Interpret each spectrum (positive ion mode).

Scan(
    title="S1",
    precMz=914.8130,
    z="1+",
    peaks=[(59.0635, 0.01), (88.1133, 0.11), (369.3505, 0.01, "C27H45+"), (575.5074, 0.01, "C37H67O4+"), (577.5095, 0.02), (577.5313, 0.01), (599.4954, 0.01), (601.5157, 0.04, "C39H69O4+"), (603.5311, 0.20, "C39H71O4+"), (610.5882, 0.01), (615.4938, 0.01), (879.7300, 0.01), (897.7428, 0.04), (914.8018, 1.00)]
)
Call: Ion C58H108NO6+, likely [M+NH4]+ of C58H104O6; structure open. Likely class: Glycerolipids. tR 10.0 min.

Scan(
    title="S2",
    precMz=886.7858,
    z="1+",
    peaks=[(563.5004, 0.02, "C36H67O4+"), (565.5159, 0.03, "C36H69O4+"), (573.4826, 0.01), (575.4980, 0.06), (577.5120, 0.05), (587.5006, 0.09, "C38H67O4+"), (589.5159, 0.21, "C38H69O4+"), (591.5321, 0.04, "C38H71O4+"), (599.4987, 0.12), (601.5104, 0.12, "C38H67NO4+•"), (603.5325, 0.05, "C39H71O4+"), (612.6014, 0.01), (613.5154, 0.06, "C40H69O4+"), (627.5291, 0.01), (857.7493, 0.01), (868.8402, 0.07), (869.7524, 0.12), (886.7794, 1.00, "precursor")]
)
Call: The ion is C56H104NO6+. tR 10.4 min.

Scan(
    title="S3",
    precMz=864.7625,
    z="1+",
    peaks=[(279.2357, 0.01), (369.3526, 0.02, "C27H45+"), (467.3747, 0.01), (547.4637, 0.01), (551.5008, 0.29, "C35H67O4+"), (563.4657, 0.03, "C35H63O5+"), (565.4798, 0.02), (573.4833, 0.04), (575.5016, 0.03, "C37H67O4+"), (577.5146, 0.06), (591.4955, 0.51, "C37H67O5+"), (605.5505, 0.01), (721.5979, 0.02), (763.5947, 0.01), (829.7263, 0.06, "C53H97O6+ loss of H2O + NH3"), (829.7853, 0.01), (847.7306, 0.12), (864.7607, 1.00, "precursor")]
)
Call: The ion is C53H102NO7+. tR 9.7 min.

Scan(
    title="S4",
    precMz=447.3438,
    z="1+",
    peaks=[(57.0727, 0.03), (88.1134, 0.03), (89.0627, 0.03), (102.1281, 0.09), (141.1638, 0.05, "C10H21+"), (149.0236, 0.92, "C8H5O3+"), (165.0896, 0.07), (167.0326, 0.17), (289.1799, 0.12, "C18H25O3+ loss of C10H22O"), (307.1907, 0.12, "C18H27O4+ loss of C10H20"), (308.9990, 0.05), (327.0111, 0.08), (333.3009, 0.16, "C19H41O4+ loss of C9H6"), (350.3251, 0.15), (365.1373, 0.04), (406.3183, 0.16), (430.2865, 0.11), (447.3499, 1.00, "precursor")]
)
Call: Ion C28H47O4+, likely [M+H]+ of C28H46O4; structure open. tR 12.1 min.

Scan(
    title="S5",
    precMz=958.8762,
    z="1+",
    peaks=[(263.2359, 0.01), (573.4841, 0.04, "C37H65O4+"), (575.5005, 0.06, "C37H67O4+"), (601.5154, 0.11, "C39H69O4+"), (603.5329, 0.02, "C39H71O4+"), (629.5471, 0.01, "C41H73O4+"), (631.5669, 0.01, "C41H75O4+"), (633.5654, 0.01), (657.5798, 0.02, "C43H77O4+"), (659.5937, 0.12, "C43H79O4+"), (661.6096, 0.20, "C43H81O4+"), (663.6279, 0.03, "C43H83O4+"), (685.6096, 0.09, "C45H81O4+"), (687.6257, 0.03, "C45H83O4+"), (923.8235, 0.01), (941.8450, 0.05), (955.7828, 0.01), (958.8761, 1.00, "precursor")]
)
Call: The ion is C61H116NO6+. Likely class: Glycerolipids. tR 11.2 min.

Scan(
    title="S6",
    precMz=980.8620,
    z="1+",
    peaks=[(597.4773, 0.03, "C38H63NO4+•"), (605.5425, 0.01), (625.5153, 0.02, "C41H69O4+"), (631.5625, 0.02, "C41H75O4+"), (633.5764, 0.02), (653.5489, 0.03, "C43H73O4+"), (655.4896, 0.02, "C41H67O6+"), (659.5942, 0.10, "C43H79O4+"), (661.6136, 0.02, "C43H81O4+"), (679.5563, 0.02, "C44H73NO4+•"), (681.5769, 0.03), (683.5983, 0.02, "C45H79O4+"), (685.6130, 0.03, "C45H81O4+"), (687.6261, 0.01, "C45H83O4+"), (707.6046, 0.01), (963.7244, 0.14), (963.8322, 0.10, "C63H111O6+ loss of NH3"), (980.8570, 1.00, "precursor")]
)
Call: [M+NH4]+ of TG 60:6, C63H110O6 (rule-based lipid annotation). tR 10.8 min.

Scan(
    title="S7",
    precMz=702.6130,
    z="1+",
    peaks=[(135.1170, 0.04, "C10H15+"), (147.1146, 0.05), (149.1313, 0.06), (161.1336, 0.08, "C12H17+"), (175.1481, 0.04, "C13H19+"), (215.1774, 0.04), (233.2267, 0.04, "C17H29+"), (243.2112, 0.05, "C18H27+"), (255.2083, 0.07), (257.2253, 0.05, "C19H29+"), (273.2545, 0.03), (297.2542, 0.05), (369.3503, 0.52, "C27H45+"), (381.3489, 0.71), (383.3667, 1.00, "C28H47+"), (685.5752, 0.05), (685.6039, 0.04), (702.6157, 0.61, "precursor")]
)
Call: [M+NH4]+ of CE 21:5, C48H76O2 (rule-based lipid annotation). tR 10.6 min.

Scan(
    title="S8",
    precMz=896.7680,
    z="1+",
    peaks=[(261.2202, 0.03), (263.2362, 0.05, "C18H31O+"), (337.2731, 0.05, "C21H37O3+"), (550.4878, 0.02), (573.4857, 0.02), (577.5062, 0.02), (597.4844, 0.35, "C39H65O4+"), (599.4987, 1.00), (601.5139, 0.35), (625.5132, 0.02), (861.7283, 0.08, "C57H97O5+ loss of H2O + NH3"), (879.7379, 0.72), (893.8730, 0.05), (896.7608, 0.99, "precursor")]
)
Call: Level 4: C57H102NO6+. tR 10.1 min.

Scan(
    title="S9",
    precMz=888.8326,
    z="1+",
    peaks=[(561.5204, 0.02), (565.5519, 0.02, "C37H73O3+"), (573.4896, 0.02), (587.5397, 0.08, "C39H71O3+"), (589.5532, 0.25, "C39H73O3+"), (591.5688, 0.41, "C39H75O3+"), (593.5820, 0.08), (601.5101, 0.06), (603.5291, 0.05), (615.5671, 0.08, "C41H75O3+"), (617.5840, 0.04, "C41H77O3+"), (631.5543, 0.02), (787.6088, 0.01), (853.7307, 0.01), (871.8094, 0.11, "C57H107O5+ loss of NH3"), (871.9102, 0.01), (871.9411, 0.01), (888.8209, 1.00)]
)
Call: Ion formula probably C57H110NO5+. tR 11.1 min.

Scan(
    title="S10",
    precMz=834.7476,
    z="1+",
    peaks=[(263.2369, 0.01), (313.2738, 0.01), (339.2894, 0.01), (535.4688, 0.11, "C34H63O4+"), (537.4860, 0.32, "C34H65O4+"), (547.4712, 0.02, "C35H63O4+"), (549.4861, 0.04, "C35H65O4+"), (551.5005, 0.03, "C35H67O4+"), (561.4858, 0.39, "C36H65O4+"), (563.5001, 0.08, "C36H67O4+"), (575.5014, 0.33, "C37H67O4+"), (577.5162, 0.16, "C37H69O4+"), (589.5168, 0.03, "C38H69O4+"), (817.7228, 0.01), (832.0660, 0.01), (834.7503, 1.00, "precursor")]
)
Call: Ion C52H100NO6+, likely [M+NH4]+ of C52H96O6; structure open. Likely class: Glycerolipids. tR 10.3 min.

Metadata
Method: reversed phase LC-QTOF
Run type: pooled QC
Project: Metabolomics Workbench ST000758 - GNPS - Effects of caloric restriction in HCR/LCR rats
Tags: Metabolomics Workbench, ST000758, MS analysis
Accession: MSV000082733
